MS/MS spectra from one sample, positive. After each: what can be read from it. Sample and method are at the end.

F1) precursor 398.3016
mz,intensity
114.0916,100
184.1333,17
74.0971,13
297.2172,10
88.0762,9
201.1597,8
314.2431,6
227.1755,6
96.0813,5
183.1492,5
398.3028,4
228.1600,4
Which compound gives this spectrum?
C21H40N3O4+; most likely C21H39N3O4 as [M+H]+. No structure assigned. Confidence 0.92. tR 4.8 min.
Peak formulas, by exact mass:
74.0971 = C4H12N+
88.0762 = C4H10NO+
96.0813 = C6H10N+
114.0916 = C6H12NO+
183.1492 = C10H19N2O+
184.1333 = C10H18NO2+
201.1597 = C10H21N2O2+
227.1755 = C12H23N2O2+
228.1600 = C12H22NO3+
398.3028 = C21H40N3O4+ (precursor)

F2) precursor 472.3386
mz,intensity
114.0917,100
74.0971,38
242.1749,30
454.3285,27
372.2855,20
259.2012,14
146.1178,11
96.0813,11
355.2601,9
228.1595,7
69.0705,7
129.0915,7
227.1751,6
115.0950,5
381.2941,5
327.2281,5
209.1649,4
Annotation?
C24H46N3O6+; most likely C24H45N3O6 as [M+H]+. No structure assigned. Confidence 0.98. tR 4.8 min.
Peak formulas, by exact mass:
69.0705 = C5H9+
74.0971 = C4H12N+
96.0813 = C6H10N+
114.0917 = C6H12NO+
129.0915 = C7H13O2+
146.1178 = C7H16NO2+
209.1649 = C12H21N2O+
227.1751 = C12H23N2O2+
228.1595 = C12H22NO3+
242.1749 = C13H24NO3+
327.2281 = C17H31N2O4+
355.2601 = C19H35N2O4+
454.3285 = C24H44N3O5+ loss of H2O

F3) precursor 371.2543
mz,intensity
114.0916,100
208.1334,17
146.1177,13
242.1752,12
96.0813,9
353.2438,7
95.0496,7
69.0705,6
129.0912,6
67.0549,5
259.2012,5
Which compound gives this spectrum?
C19H35N2O5+; most likely C19H34N2O5 as [M+H]+. No structure assigned. Confidence 0.90. tR 4.8 min.
Peak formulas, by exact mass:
67.0549 = C5H7+
69.0705 = C5H9+
95.0496 = C6H7O+
96.0813 = C6H10N+
114.0916 = C6H12NO+
129.0912 = C7H13O2+
146.1177 = C7H16NO2+
208.1334 = C12H18NO2+
242.1752 = C13H24NO3+
353.2438 = C19H33N2O4+ loss of H2O

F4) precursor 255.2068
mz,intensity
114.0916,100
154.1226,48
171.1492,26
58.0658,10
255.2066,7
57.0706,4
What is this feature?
Ion formula C14H27N2O2+; adduct and structure open. Confidence 1.00. tR 4.8 min.
Peak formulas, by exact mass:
57.0706 = C4H9+
58.0658 = C3H8N+
114.0916 = C6H12NO+
154.1226 = C9H16NO+
171.1492 = C9H19N2O+ loss of C5H8O
255.2066 = C14H27N2O2+ (precursor)

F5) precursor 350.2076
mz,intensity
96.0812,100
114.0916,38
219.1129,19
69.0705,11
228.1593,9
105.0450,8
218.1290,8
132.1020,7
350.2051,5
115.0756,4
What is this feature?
C18H28N3O4+; most likely C18H27N3O4 as [M+H]+. No structure assigned. Class: Pyridines and derivatives. Confidence 1.00. tR 4.9 min.
Ranked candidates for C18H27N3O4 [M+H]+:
21% O=C(O)CCCCCNC(=O)CCCCCNC(=O)c1ccccn1 (in silico)
79% not listed
Peak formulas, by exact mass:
69.0705 = C5H9+
96.0812 = C6H10N+
105.0450 = C6H5N2+
114.0916 = C6H12NO+
115.0756 = C6H11O2+
132.1020 = C6H14NO2+
218.1290 = C12H16N3O+
219.1129 = C12H15N2O2+
228.1593 = C12H22NO3+
350.2051 = C18H28N3O4+ (precursor)

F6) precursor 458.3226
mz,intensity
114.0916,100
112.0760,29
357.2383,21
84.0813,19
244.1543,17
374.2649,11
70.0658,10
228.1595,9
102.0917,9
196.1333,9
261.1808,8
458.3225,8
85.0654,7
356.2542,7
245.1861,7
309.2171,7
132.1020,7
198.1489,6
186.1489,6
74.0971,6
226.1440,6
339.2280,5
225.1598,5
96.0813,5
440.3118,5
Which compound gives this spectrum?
C23H44N3O6+; most likely C23H43N3O6 as [M+H]+. No structure assigned. Confidence 0.92. tR 4.9 min.
Peak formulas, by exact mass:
70.0658 = C4H8N+
74.0971 = C4H12N+
84.0813 = C5H10N+
85.0654 = C5H9O+
96.0813 = C6H10N+
102.0917 = C5H12NO+
112.0760 = C6H10NO+
114.0916 = C6H12NO+
132.1020 = C6H14NO2+
186.1489 = C10H20NO2+
196.1333 = C11H18NO2+
198.1489 = C11H20NO2+
225.1598 = C12H21N2O2+
226.1440 = C12H20NO3+
228.1595 = C12H22NO3+
244.1543 = C12H22NO4+
245.1861 = C12H25N2O3+
261.1808 = C12H25N2O4+
339.2280 = C18H31N2O4+
458.3225 = C23H44N3O6+ (precursor)

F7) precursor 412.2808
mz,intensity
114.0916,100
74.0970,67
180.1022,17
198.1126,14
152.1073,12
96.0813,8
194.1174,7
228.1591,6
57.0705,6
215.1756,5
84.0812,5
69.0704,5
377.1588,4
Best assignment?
Ion formula C21H38N3O5+; adduct and structure open. Another ion of the same compound would help confirm this. Confidence 0.94. tR 4.9 min.
Peak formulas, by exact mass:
57.0705 = C4H9+
69.0704 = C5H9+
74.0970 = C4H12N+
84.0812 = C5H10N+
96.0813 = C6H10N+
114.0916 = C6H12NO+
152.1073 = C9H14NO+
180.1022 = C10H14NO2+
194.1174 = C11H16NO2+
198.1126 = C10H16NO3+
215.1756 = C11H23N2O2+

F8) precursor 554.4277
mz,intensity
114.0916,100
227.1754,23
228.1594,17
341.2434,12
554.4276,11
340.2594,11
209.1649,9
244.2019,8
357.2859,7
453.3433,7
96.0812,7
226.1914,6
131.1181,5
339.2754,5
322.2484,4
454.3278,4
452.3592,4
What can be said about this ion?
C29H56N5O5+; most likely C29H55N5O5 as [M+H]+. No structure assigned. Confidence 0.98. tR 5.0 min.
Peak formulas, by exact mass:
96.0812 = C6H10N+
114.0916 = C6H12NO+
131.1181 = C6H15N2O+
209.1649 = C12H21N2O+
226.1914 = C12H24N3O+
227.1754 = C12H23N2O2+
228.1594 = C12H22NO3+
244.2019 = C12H26N3O2+
341.2434 = C16H31N5O3+•
454.3278 = C24H44N3O5+
554.4276 = C29H56N5O5+ (precursor)

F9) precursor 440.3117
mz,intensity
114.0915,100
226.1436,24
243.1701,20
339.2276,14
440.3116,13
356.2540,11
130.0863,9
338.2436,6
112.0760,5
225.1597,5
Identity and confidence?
Ion formula C23H42N3O5+; adduct and structure open. Confidence 0.97. tR 5.0 min.
Peak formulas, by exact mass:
112.0760 = C6H10NO+
114.0915 = C6H12NO+
130.0863 = C6H12NO2+
225.1597 = C12H21N2O2+
226.1436 = C12H20NO3+
243.1701 = C12H23N2O3+
440.3116 = C23H42N3O5+ (precursor)

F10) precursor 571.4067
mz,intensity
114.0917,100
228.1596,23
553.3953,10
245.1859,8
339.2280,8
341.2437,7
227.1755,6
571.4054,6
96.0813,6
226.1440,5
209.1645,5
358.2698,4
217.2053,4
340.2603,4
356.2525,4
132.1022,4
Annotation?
C29H55N4O7+; most likely C29H54N4O7 as [M+H]+. No structure assigned. Confidence 0.91. tR 5.0 min.
Ranked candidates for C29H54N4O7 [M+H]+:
43% CC(C)(C)OC(=O)NCCCCCC(=O)NCCCCCC(=O)NCCCCCC(=O)NCCCCCC(=O)O
57% not listed
Peak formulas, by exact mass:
96.0813 = C6H10N+
114.0917 = C6H12NO+
132.1022 = C6H14NO2+
226.1440 = C12H20NO3+
227.1755 = C12H23N2O2+
228.1596 = C12H22NO3+
245.1859 = C12H25N2O3+
339.2280 = C18H31N2O4+
340.2603 = C18H34N3O3+
341.2437 = C18H33N2O4+
571.4054 = C29H55N4O7+ (precursor)

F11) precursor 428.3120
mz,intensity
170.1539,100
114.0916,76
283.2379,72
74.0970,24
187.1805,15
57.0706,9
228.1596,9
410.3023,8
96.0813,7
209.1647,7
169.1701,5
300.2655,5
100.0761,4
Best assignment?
C22H42N3O5+; most likely C22H41N3O5 as [M+H]+. No structure assigned. Class: Fatty Acyls. Confidence 0.98. tR 5.0 min.
Peak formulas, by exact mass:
57.0706 = C4H9+
74.0970 = C4H12N+
96.0813 = C6H10N+
100.0761 = C5H10NO+
114.0916 = C6H12NO+
169.1701 = C10H21N2+
170.1539 = C10H20NO+
187.1805 = C10H23N2O+
209.1647 = C12H21N2O+
228.1596 = C12H22NO3+
300.2655 = C16H34N3O2+
410.3023 = C22H40N3O4+ loss of H2O

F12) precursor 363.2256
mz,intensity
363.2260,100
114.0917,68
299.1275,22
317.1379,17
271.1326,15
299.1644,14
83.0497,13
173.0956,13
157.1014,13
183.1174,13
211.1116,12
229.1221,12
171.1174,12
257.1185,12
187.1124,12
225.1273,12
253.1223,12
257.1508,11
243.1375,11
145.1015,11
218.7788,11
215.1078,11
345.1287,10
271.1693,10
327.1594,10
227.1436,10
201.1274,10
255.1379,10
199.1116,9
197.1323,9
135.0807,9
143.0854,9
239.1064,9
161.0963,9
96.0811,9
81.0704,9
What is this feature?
Ion formula C18H32N2NaO4+; adduct and structure open. Another ion of the same compound would help confirm this. Confidence 0.97. tR 5.1 min.
Peak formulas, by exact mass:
81.0704 = C6H9+
83.0497 = C5H7O+
96.0811 = C6H10N+
114.0917 = C6H12NO+
135.0807 = C9H11O+
143.0854 = C11H11+
145.1015 = C11H13+
157.1014 = C12H13+
161.0963 = C11H13O+
171.1174 = C13H15+
183.1174 = C14H15+
187.1124 = C13H15O+
197.1323 = C15H17+
199.1116 = C14H15O+
211.1116 = C15H15O+
225.1273 = C16H17O+
227.1436 = C16H19O+
229.1221 = C15H17O2+
257.1508 = C12H21N2O4+
271.1693 = C18H23O2+ loss of H9N2NaO2
363.2260 = C18H32N2NaO4+ (precursor)

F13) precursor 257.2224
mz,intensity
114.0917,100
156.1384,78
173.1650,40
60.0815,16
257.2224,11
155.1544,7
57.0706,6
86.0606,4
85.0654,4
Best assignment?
Ion formula C14H29N2O2+; adduct and structure open. Confidence 0.99. tR 5.1 min.
Peak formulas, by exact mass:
57.0706 = C4H9+
60.0815 = C3H10N+
85.0654 = C5H9O+
86.0606 = C4H8NO+
114.0917 = C6H12NO+
155.1544 = C9H19N2+
156.1384 = C9H18NO+
173.1650 = C9H21N2O+ loss of C5H8O
257.2224 = C14H29N2O2+ (precursor)

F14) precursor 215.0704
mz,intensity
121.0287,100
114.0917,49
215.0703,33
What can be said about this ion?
C13H11O3+; most likely C13H10O3 as [M+H]+. No structure assigned. Confidence 0.93. tR 5.2 min.
Ranked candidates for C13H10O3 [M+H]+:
15% Phenyl salicylate, O=C(Oc1ccccc1)c1ccccc1O
5% 4,4'-Dihydroxybenzophenone, O=C(c1ccc(O)cc1)c1ccc(O)cc1
80% not listed
Peak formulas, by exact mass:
121.0287 = C7H5O2+ loss of C6H6O
215.0703 = C13H11O3+ (precursor)

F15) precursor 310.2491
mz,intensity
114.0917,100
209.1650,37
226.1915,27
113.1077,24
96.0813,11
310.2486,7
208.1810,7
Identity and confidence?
C17H32N3O2+; most likely C17H31N3O2 as [M+H]+. No structure assigned. Confidence 0.98. tR 5.5 min.
Peak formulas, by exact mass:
96.0813 = C6H10N+
113.1077 = C6H13N2+
114.0917 = C6H12NO+
208.1810 = C12H22N3+
209.1650 = C12H21N2O+
226.1915 = C12H24N3O+ loss of C5H8O
310.2486 = C17H32N3O2+ (precursor)

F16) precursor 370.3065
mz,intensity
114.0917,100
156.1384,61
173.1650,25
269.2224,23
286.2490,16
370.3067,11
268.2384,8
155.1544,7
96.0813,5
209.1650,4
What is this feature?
C20H40N3O3+; most likely C20H39N3O3 as [M+H]+. No structure assigned. Confidence 0.97. tR 5.5 min.
Peak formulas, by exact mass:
96.0813 = C6H10N+
114.0917 = C6H12NO+
155.1544 = C9H19N2+
156.1384 = C9H18NO+
173.1650 = C9H21N2O+
209.1650 = C12H21N2O+
268.2384 = C15H30N3O+
269.2224 = C15H29N2O2+
286.2490 = C15H32N3O2+ loss of C5H8O
370.3067 = C20H40N3O3+ (precursor)

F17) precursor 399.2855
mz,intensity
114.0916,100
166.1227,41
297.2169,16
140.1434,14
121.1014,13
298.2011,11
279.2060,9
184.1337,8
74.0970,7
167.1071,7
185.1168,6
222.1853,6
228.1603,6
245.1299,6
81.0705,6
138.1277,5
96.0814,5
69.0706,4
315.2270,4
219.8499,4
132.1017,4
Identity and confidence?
C21H39N2O5+; most likely C21H38N2O5 as [M+H]+. No structure assigned. Confidence 0.85. tR 5.6 min.
Peak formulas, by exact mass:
69.0706 = C5H9+
74.0970 = C4H12N+
81.0705 = C6H9+
96.0814 = C6H10N+
114.0916 = C6H12NO+
121.1014 = C9H13+
132.1017 = C6H14NO2+
138.1277 = C9H16N+
140.1434 = C9H18N+
166.1227 = C10H16NO+
167.1071 = C10H15O2+
184.1337 = C10H18NO2+
222.1853 = C14H24NO+
228.1603 = C12H22NO3+

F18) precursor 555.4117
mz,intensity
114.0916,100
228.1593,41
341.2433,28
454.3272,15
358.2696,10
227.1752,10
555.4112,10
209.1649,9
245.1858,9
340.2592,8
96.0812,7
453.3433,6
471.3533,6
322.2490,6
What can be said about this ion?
C29H55N4O6+; most likely C29H54N4O6 as [M+H]+. No structure assigned. Confidence 0.93. tR 5.6 min.
Ranked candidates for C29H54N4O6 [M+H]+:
16% CCCCC(=O)NCCCCCC(=O)NCCCCCC(=O)NCCCCCC(=O)NCCCCCC(=O)O (in silico)
84% not listed
Peak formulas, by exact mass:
96.0812 = C6H10N+
114.0916 = C6H12NO+
209.1649 = C12H21N2O+
227.1752 = C12H23N2O2+
228.1593 = C12H22NO3+
245.1858 = C12H25N2O3+
322.2490 = C18H32N3O2+
555.4112 = C29H55N4O6+ (precursor)

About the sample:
Source given for the study: environmental samples
Mass spectrometer: Q Exactive
Study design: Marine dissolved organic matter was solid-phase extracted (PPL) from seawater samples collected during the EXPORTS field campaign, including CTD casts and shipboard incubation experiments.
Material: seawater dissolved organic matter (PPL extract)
Method: LC-MS/MS positive mode, Q Exactive
Setting: shipboard incubation experiment
Study: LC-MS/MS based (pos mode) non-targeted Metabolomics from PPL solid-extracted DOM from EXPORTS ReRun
Keywords: dom, EXPORTS, Marine Metabolomics
Accession: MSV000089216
